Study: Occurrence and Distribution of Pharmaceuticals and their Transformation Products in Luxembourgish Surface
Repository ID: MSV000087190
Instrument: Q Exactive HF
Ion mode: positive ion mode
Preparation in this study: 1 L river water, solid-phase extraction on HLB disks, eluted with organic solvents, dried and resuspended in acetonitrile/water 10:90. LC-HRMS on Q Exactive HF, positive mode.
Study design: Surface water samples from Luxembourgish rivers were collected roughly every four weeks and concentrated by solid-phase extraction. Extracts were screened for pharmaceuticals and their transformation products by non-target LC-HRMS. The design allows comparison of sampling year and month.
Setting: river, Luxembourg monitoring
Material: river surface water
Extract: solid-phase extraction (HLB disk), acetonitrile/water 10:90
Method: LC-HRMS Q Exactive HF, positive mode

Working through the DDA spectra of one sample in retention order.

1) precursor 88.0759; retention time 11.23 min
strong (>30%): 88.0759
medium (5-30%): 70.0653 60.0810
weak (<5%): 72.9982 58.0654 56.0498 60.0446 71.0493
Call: Ion C4H10NO+, likely [M+H]+ of C4H9NO; structure open. (p = 1.00).
Structure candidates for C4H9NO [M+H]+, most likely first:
2-(1-Aziridinyl)ethanol, OCCN1CC1: 0.16
butanal oxime, CCCC=NO: 0.03
N-propylformamide, CCCNC=O: 0.03
not listed: 0.78

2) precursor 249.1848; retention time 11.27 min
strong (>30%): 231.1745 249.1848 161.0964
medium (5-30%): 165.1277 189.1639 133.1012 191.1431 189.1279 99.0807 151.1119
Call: Peaks explained: 231.1745 C16H23O+, 165.1277 C11H17O+, 161.0964 C11H13O+. Ion C16H25O2+, likely [M+H]+ of C16H24O2; structure open. (p = 0.79)

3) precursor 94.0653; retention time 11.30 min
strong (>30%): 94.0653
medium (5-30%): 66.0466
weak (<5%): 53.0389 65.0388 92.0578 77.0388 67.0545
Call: The ion is C6H8N+. Class: Benzene and substituted derivatives. (p = 1.00)

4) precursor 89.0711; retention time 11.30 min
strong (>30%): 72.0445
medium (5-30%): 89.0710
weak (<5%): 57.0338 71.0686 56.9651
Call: Ion C3H9N2O+, likely [M+H]+ of C3H8N2O; structure open. (p = 0.98).
Structure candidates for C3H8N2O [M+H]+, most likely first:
1,1-Dimethylurea, CN(C)C(N)=O: 0.10
beta-alaninamide, NCCC(N)=O: 0.10
Propionohydrazide, CCC(=O)NN: 0.04
not listed: 0.76

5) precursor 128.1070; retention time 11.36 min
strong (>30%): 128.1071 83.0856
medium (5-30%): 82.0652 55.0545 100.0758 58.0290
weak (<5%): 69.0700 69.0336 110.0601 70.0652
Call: The ion is C7H14NO+. (p = 1.00).
Structure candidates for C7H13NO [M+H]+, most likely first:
N-Cyclohexylformamide, O=CNC1CCCCC1: 0.21
not listed: 0.79

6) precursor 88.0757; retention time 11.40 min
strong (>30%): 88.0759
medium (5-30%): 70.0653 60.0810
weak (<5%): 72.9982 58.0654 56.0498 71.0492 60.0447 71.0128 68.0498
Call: Ion C4H10NO+, likely [M+H]+ of C4H9NO; structure open. (p = 0.79).
Structure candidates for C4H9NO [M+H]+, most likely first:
2-methylazetidin-2-ol, CC1(O)CCN1: 0.04
3-aminobut-3-en-2-ol, C=C(N)C(C)O: 0.04
1-imino-2-methylpropan-2-ol, CC(C)(O)C=N: 0.03
not listed: 0.89

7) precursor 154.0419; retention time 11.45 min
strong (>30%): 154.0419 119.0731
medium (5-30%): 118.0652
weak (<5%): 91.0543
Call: Fragments: 118.0652 C8H8N+, 91.0543 C7H7+. The ion is C8H9ClN+. (p = 0.99).
Structure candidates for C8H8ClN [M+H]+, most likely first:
5-chloro-2,3-dihydro-1H-indole, Clc1ccc2c(c1)CCN2: 0.12
4-chloro-2,3-dihydro-1H-indole, Clc1cccc2c1CCN2: 0.08
7-chloro-2,3-dihydro-1H-indole, Clc1cccc2c1NCC2: 0.07
6-chloro-2,3-dihydro-1H-indole, Clc1ccc2c(c1)NCC2: 0.03
not listed: 0.70

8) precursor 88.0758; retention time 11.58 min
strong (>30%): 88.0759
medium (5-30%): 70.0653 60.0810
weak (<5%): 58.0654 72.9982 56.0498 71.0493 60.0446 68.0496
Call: Ion C4H10NO+, likely [M+H]+ of C4H9NO; structure open. (p = 0.79).
Structure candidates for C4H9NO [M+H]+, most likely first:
2-methylazetidin-2-ol, CC1(O)CCN1: 0.04
3-aminobut-3-en-2-ol, C=C(N)C(C)O: 0.04
1-imino-2-methylpropan-2-ol, CC(C)(O)C=N: 0.03
not listed: 0.89

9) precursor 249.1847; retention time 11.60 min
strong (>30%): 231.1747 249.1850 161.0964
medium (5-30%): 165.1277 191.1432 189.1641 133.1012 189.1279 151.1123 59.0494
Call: Ion C16H25O2+, likely [M+H]+ of C16H24O2; structure open. (p = 0.80)

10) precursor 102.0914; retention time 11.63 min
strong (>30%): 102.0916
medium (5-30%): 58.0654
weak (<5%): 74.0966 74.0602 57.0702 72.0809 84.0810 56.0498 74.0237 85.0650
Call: Fragments: 74.0966 C4H12N+, 74.0602 C3H8NO+, 58.0654 C3H8N+. The ion is C5H12NO+. (p = 1.00)

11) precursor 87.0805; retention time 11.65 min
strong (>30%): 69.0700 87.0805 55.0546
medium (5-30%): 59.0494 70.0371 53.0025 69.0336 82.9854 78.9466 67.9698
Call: Ion C5H11O+, likely [M+H]+ of C5H10O; structure open. Class: Organooxygen compounds. (p = 0.99).
Structure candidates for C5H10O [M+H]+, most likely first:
Pentanal, CCCCC=O: 0.37
Isovaleraldehyde, CC(C)CC=O: 0.07
2-methylbutanal, CCC(C)C=O: 0.06
2-methyl-3-buten-2-ol, C=CC(C)(C)O: 0.05
not listed: 0.45

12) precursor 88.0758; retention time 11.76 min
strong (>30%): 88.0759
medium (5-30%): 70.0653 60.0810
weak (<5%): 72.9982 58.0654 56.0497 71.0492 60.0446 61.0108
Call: Ion C4H10NO+, likely [M+H]+ of C4H9NO; structure open. (p = 0.90).
Structure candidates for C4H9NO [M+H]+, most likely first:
3-iminobutan-2-ol, CC(=N)C(C)O: 0.07
4-iminobutan-2-ol, CC(O)CC=N: 0.07
4-iminobutan-1-ol, N=CCCCO: 0.05
not listed: 0.81

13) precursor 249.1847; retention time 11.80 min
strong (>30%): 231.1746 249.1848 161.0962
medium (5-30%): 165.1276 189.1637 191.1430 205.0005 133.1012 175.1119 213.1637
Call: Ion C16H25O2+, likely [M+H]+ of C16H24O2; structure open. (p = 0.80)

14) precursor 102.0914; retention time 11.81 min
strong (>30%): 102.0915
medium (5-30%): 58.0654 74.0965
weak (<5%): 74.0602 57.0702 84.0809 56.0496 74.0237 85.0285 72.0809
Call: Fragments: 84.0809 C5H10N+, 74.0965 C4H12N+, 74.0602 C3H8NO+, 58.0654 C3H8N+, 57.0702 C4H9+, 56.0496 C3H6N+. The ion is C5H12NO+. (p = 1.00)

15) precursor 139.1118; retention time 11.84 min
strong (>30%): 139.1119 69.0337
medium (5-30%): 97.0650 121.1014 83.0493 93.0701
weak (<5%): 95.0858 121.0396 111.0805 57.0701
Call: [M+H]+ of Isophorone (C9H14O); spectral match. CC1=CC(=O)CC(C)(C)C1 A positional isomer or stereoisomer could give the same spectrum. Compound class: Organooxygen compounds.

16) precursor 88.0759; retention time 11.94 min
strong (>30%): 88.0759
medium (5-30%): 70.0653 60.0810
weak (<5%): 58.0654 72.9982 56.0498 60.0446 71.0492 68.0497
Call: Peaks explained: 70.0653 C4H8N+, 60.0810 C3H10N+, 60.0446 C2H6NO+, 58.0654 C3H8N+, 56.0498 C3H6N+. Ion C4H10NO+, likely [M+H]+ of C4H9NO; structure open. (p = 0.79).
Structure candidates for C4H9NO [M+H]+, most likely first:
2-methylazetidin-2-ol, CC1(O)CCN1: 0.04
3-aminobut-3-en-2-ol, C=C(N)C(C)O: 0.04
1-imino-2-methylpropan-2-ol, CC(C)(O)C=N: 0.03
not listed: 0.89

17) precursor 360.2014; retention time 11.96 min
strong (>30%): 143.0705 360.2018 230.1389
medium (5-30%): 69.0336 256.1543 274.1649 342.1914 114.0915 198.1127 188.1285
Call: Main product ions: 342.1914 C17H28NO6+, 274.1649 C13H24NO5+, 256.1543 C13H22NO4+, 230.1389 C11H20NO4+, 143.0705 C7H11O3+, 69.0336 C4H5O+. Ion C17H30NO7+, likely [M+H]+ of C17H29NO7; structure open. (p = 0.97).
Structure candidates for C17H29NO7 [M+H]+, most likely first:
C=C(C)C(=O)OCC(O)CN(CC(C)O)CC(O)COC(=O)C(=C)C (in silico): 0.14
not listed: 0.86

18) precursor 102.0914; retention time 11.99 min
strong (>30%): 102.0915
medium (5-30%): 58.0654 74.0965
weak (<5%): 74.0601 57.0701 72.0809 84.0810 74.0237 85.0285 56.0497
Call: Peaks explained: 74.0965 C4H12N+, 58.0654 C3H8N+. The ion is C5H12NO+. (p = 1.00)

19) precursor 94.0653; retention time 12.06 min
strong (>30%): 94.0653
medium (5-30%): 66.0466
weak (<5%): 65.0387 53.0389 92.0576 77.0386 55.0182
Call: The ion is C6H8N+. Class: Benzene and substituted derivatives. (p = 1.00)

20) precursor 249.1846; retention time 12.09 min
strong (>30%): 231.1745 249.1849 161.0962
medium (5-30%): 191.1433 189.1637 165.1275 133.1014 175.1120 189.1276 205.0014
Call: Peaks explained: 231.1745 C16H23O+, 191.1433 C13H19O+, 189.1637 C14H21+, 161.0962 C11H13O+. Ion C16H25O2+, likely [M+H]+ of C16H24O2; structure open. (p = 0.79)

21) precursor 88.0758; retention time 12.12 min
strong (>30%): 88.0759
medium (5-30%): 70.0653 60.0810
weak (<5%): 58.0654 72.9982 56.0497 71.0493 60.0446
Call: Ion C4H10NO+, likely [M+H]+ of C4H9NO; structure open. (p = 0.79).
Structure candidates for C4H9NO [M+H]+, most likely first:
2-methylazetidin-2-ol, CC1(O)CCN1: 0.04
3-aminobut-3-en-2-ol, C=C(N)C(C)O: 0.04
1-imino-2-methylpropan-2-ol, CC(C)(O)C=N: 0.03
not listed: 0.89

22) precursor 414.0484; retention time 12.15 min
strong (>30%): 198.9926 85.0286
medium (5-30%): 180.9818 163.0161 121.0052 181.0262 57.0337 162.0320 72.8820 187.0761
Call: C12H19Cl3O8, [M+NH4]+: Sucralose or an isomer (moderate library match). OCC1OC(OC2(CCl)OC(CCl)C(O)C2O)C(O)C(O)C1Cl. Class: Organooxygen compounds.

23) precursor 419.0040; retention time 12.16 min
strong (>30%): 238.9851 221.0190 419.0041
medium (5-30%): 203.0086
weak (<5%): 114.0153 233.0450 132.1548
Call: Sucralose, OCC1OC(OC2(CCl)OC(CCl)C(O)C2O)C(O)C(O)C1Cl or a close isomer (C12H19Cl3O8, [M+Na]+). Class: Organooxygen compounds. (p = 0.96).
Structure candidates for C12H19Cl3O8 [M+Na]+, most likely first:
Sucralose, OCC1OC(OC2(CCl)OC(CCl)C(O)C2O)C(O)C(O)C1Cl: 0.50
not listed: 0.50

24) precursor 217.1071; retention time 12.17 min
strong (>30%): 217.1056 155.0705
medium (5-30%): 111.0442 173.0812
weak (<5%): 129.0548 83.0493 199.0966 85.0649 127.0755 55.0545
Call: Unknown.

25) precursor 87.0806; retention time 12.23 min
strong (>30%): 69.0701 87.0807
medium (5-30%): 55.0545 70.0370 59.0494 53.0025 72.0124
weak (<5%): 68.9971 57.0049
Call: Fragment formulas: 69.0701 C5H9+, 59.0494 C3H7O+, 55.0545 C4H7+. Ion C5H11O+, likely [M+H]+ of C5H10O; structure open. Class: Organooxygen compounds. (p = 1.00).
Structure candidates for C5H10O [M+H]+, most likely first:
Pentanal, CCCCC=O: 0.37
Isovaleraldehyde, CC(C)CC=O: 0.07
2-methylbutanal, CCC(C)C=O: 0.06
2-methyl-3-buten-2-ol, C=CC(C)(C)O: 0.05
not listed: 0.45

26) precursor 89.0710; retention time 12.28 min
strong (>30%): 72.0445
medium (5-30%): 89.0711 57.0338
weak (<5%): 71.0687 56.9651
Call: The ion is C3H9N2O+. May be an in-source fragment. (p = 1.00)

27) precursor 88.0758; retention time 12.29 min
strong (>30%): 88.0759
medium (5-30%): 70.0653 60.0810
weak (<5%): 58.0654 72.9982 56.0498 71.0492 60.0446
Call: Ion C4H10NO+, likely [M+H]+ of C4H9NO; structure open. (p = 0.79).
Structure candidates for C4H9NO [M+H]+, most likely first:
2-methylazetidin-2-ol, CC1(O)CCN1: 0.04
3-aminobut-3-en-2-ol, C=C(N)C(C)O: 0.04
1-imino-2-methylpropan-2-ol, CC(C)(O)C=N: 0.03
not listed: 0.89

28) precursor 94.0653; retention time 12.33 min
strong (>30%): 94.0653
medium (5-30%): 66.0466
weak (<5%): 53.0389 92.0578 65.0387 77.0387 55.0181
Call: Assigned ions: 65.0387 C5H5+, 53.0389 C4H5+. The ion is C6H8N+. Class: Benzene and substituted derivatives. (p = 1.00)

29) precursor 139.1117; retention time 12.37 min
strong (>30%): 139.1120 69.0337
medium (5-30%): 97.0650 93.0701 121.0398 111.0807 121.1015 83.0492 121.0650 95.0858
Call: Fragments: 121.1015 C9H13+, 111.0807 C7H11O+, 97.0650 C6H9O+, 93.0701 C7H9+, 83.0492 C5H7O+, 69.0337 C4H5O+. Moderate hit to Isophorone, CC1=CC(=O)CC(C)(C)C1; C9H14O as [M+H]+. The formula is firmer than the structure. Belongs to Organooxygen compounds.

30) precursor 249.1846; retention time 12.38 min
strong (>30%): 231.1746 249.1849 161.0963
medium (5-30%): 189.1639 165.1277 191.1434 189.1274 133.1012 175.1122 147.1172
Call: Ion C16H25O2+, likely [M+H]+ of C16H24O2; structure open. (p = 0.80)

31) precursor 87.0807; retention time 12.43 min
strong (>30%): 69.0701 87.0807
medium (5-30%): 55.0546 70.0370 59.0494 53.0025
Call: Assigned ions: 69.0701 C5H9+, 59.0494 C3H7O+, 55.0546 C4H7+. Ion C5H11O+, likely [M+H]+ of C5H10O; structure open. Class: Organooxygen compounds. (p = 1.00).
Structure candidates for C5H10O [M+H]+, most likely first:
Pentanal, CCCCC=O: 0.37
Isovaleraldehyde, CC(C)CC=O: 0.07
2-methylbutanal, CCC(C)C=O: 0.06
2-methyl-3-buten-2-ol, C=CC(C)(C)O: 0.05
not listed: 0.45

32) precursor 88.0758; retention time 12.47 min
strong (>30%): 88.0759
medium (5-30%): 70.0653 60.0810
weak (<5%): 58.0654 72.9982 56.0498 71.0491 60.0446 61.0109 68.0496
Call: Ion C4H10NO+, likely [M+H]+ of C4H9NO; structure open. (p = 0.79).
Structure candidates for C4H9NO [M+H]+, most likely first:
2-methylazetidin-2-ol, CC1(O)CCN1: 0.04
3-aminobut-3-en-2-ol, C=C(N)C(C)O: 0.04
1-imino-2-methylpropan-2-ol, CC(C)(O)C=N: 0.03
not listed: 0.89

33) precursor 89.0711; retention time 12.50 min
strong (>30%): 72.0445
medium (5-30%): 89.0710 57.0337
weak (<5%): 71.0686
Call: The ion is C3H9N2O+. May be an in-source fragment. (p = 1.00)

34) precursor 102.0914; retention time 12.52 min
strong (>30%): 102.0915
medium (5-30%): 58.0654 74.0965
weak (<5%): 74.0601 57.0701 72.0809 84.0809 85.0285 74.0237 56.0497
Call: Peaks explained: 74.0965 C4H12N+, 74.0601 C3H8NO+, 58.0654 C3H8N+, 57.0701 C4H9+. The ion is C5H12NO+. (p = 1.00)

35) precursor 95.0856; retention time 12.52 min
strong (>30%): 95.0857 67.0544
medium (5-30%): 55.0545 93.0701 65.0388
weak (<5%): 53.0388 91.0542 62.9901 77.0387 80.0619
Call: Peaks explained: 67.0544 C5H7+, 65.0388 C5H5+, 55.0545 C4H7+. The ion is C7H11+. (p = 1.00).
Structure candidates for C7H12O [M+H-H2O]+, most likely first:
2E,4Z-Heptadien-1-ol, CCC=CC=CCO: 0.11
not listed: 0.89

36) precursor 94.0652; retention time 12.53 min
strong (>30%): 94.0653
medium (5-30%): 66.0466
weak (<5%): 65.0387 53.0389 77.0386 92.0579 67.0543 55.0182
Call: The ion is C6H8N+. Class: Benzene and substituted derivatives. (p = 1.00)

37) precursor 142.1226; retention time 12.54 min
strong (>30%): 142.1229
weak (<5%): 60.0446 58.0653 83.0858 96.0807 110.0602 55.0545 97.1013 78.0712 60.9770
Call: The ion is C8H16NO+. (p = 0.94).
Structure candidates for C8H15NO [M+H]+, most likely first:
N-Cyclohexylacetamide, CC(=O)NC1CCCCC1: 0.32
not listed: 0.68

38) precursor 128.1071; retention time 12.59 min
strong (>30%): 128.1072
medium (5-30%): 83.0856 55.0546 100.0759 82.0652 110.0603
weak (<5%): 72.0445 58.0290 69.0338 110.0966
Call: The ion is C7H14NO+. (p = 1.00)
